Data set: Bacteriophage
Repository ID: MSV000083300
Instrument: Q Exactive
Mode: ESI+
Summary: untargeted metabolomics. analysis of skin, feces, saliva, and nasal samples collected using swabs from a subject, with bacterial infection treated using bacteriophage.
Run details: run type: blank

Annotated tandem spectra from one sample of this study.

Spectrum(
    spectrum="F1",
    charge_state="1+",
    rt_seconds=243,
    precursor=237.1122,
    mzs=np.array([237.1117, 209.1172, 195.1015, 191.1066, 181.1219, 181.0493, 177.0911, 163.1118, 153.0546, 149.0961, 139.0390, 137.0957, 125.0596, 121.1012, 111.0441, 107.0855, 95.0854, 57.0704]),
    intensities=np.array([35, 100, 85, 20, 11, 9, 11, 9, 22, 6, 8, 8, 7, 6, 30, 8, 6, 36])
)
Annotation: Composition C13H17O4+; not identified further.
Peak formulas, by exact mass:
57.0704 = C4H9+
95.0854 = C7H11+
107.0855 = C8H11+
111.0441 = C6H7O2+
121.1012 = C9H13+
125.0596 = C7H9O2+
137.0957 = C9H13O+
139.0390 = C7H7O3+
149.0961 = C10H13O+
153.0546 = C8H9O3+
163.1118 = C11H15O+
177.0911 = C11H13O2+
181.0493 = C9H9O4+
181.1219 = C11H17O2+
191.1066 = C12H15O2+
195.1015 = C11H15O3+
209.1172 = C12H17O3+
237.1117 = C13H17O4+ precursor

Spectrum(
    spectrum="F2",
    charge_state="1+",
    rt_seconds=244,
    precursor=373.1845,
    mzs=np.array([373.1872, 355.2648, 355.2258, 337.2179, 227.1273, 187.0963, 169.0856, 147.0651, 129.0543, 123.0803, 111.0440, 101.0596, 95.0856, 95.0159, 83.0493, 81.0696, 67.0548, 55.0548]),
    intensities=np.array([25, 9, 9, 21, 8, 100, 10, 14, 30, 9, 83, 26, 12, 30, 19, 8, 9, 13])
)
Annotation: Composition C18H29O8+; not identified further.
Peak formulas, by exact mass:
55.0548 = C4H7+
67.0548 = C5H7+
81.0696 = C6H9+
83.0493 = C5H7O+
95.0856 = C7H11+
101.0596 = C5H9O2+
111.0440 = C6H7O2+
123.0803 = C8H11O+
129.0543 = C6H9O3+
147.0651 = C6H11O4+
169.0856 = C9H13O3+
187.0963 = C9H15O4+
227.1273 = C12H19O4+
373.1872 = C18H29O8+ precursor

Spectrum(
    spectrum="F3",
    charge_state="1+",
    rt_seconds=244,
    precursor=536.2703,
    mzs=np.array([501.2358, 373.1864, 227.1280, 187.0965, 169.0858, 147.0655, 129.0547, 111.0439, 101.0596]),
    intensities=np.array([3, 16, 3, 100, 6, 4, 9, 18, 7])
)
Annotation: Likely formula C24H38O12 ([M+NH4]+, ion C24H42NO12+). Class: Carboxylic acids and derivatives.
Peak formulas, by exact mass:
101.0596 = C5H9O2+
111.0439 = C6H7O2+
129.0547 = C6H9O3+
169.0858 = C9H13O3+
187.0965 = C9H15O4+
373.1864 = C18H29O8+

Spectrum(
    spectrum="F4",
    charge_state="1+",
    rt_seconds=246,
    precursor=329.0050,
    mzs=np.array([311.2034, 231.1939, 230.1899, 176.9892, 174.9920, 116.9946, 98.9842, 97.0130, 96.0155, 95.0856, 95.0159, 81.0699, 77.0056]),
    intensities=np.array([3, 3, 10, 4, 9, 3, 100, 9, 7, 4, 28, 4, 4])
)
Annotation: Unknown.

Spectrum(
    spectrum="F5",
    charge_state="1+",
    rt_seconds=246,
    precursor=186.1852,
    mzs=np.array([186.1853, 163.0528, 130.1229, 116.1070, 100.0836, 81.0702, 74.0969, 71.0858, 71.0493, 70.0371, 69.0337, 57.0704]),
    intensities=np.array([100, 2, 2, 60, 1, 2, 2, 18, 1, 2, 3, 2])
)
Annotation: Likely formula C11H23NO ([M+H]+, ion C11H24NO+).
Peak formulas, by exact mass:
69.0337 = C4H5O+
71.0858 = C5H11+
116.1070 = C6H14NO+
186.1853 = C11H24NO+ precursor
Structure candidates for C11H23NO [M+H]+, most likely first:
4-methyl-N-(2-methylbutyl)pentanamide, CCC(C)CNC(=O)CCC(C)C, p=0.18
CCC(C)CNC(=O)C(C)C(C)C (in silico), p=0.13
N-[(2S)-2-methylbutyl]hexanamide, CCCCCC(=O)NCC(C)CC, p=0.11
N-pentylhexanamide, CCCCCNC(=O)CCCCC, p=0.05
3-methyl-N-(2-methylbutyl)pentanamide, CCC(C)CNC(=O)CC(C)CC, p=0.03
other, p=0.50

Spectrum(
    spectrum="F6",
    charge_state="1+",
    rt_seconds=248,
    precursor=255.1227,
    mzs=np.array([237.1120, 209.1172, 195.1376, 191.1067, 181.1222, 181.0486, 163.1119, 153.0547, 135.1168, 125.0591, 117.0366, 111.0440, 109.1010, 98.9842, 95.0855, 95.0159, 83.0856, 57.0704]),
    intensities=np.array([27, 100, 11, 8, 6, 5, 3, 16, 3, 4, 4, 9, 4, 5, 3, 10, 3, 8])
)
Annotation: Likely formula C13H18O5 ([M+H]+, ion C13H19O5+).
Peak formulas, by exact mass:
57.0704 = C4H9+
111.0440 = C6H7O2+
153.0547 = C8H9O3+
181.0486 = C9H9O4+
181.1222 = C11H17O2+
191.1067 = C12H15O2+
209.1172 = C12H17O3+
237.1120 = C13H17O4+
Structure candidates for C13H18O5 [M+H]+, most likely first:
CC(=O)C(CC(=O)O)C1=C(O)CC(C)(C)CC1=O, p=0.26
CC1(C)CC(=O)C(=C(O)CCCC(=O)O)C(=O)C1, p=0.22
CC1(C)CC2(C)CC(=O)C1C(C(=O)O)C2C(=O)O, p=0.09
other, p=0.43

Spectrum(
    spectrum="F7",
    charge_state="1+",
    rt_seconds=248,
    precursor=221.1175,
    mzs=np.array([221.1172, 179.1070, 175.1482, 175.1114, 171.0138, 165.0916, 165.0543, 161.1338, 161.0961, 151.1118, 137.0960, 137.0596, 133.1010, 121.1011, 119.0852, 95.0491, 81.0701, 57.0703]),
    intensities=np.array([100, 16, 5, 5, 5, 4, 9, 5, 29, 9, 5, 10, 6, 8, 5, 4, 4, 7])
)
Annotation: Composition C13H17O3+; not identified further.
Peak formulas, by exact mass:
57.0703 = C4H9+
81.0701 = C6H9+
95.0491 = C6H7O+
119.0852 = C9H11+
121.1011 = C9H13+
133.1010 = C10H13+
137.0596 = C8H9O2+
137.0960 = C9H13O+
151.1118 = C10H15O+
161.0961 = C11H13O+
165.0543 = C9H9O3+
165.0916 = C10H13O2+
175.1114 = C12H15O+
179.1070 = C11H15O2+
221.1172 = C13H17O3+ precursor

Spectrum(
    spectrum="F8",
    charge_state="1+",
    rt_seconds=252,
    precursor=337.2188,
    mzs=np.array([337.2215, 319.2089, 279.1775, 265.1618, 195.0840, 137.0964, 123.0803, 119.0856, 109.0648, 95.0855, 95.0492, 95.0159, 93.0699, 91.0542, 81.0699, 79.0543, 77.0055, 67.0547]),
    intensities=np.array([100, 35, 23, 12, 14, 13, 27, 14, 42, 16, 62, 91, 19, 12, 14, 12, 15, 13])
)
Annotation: Level 4: C20H33O2S+.
Peak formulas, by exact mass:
67.0547 = C5H7+
77.0055 = C2H5OS+
79.0543 = C6H7+
81.0699 = C6H9+
91.0542 = C7H7+
93.0699 = C7H9+
95.0159 = C2H7O2S+
95.0492 = C6H7O+
95.0855 = C7H11+
109.0648 = C7H9O+
119.0856 = C9H11+
123.0803 = C8H11O+
137.0964 = C9H13O+
195.0840 = C11H15OS+
265.1618 = C16H25OS+
279.1775 = C17H27OS+
319.2089 = C20H31OS+
337.2215 = C20H33O2S+ precursor
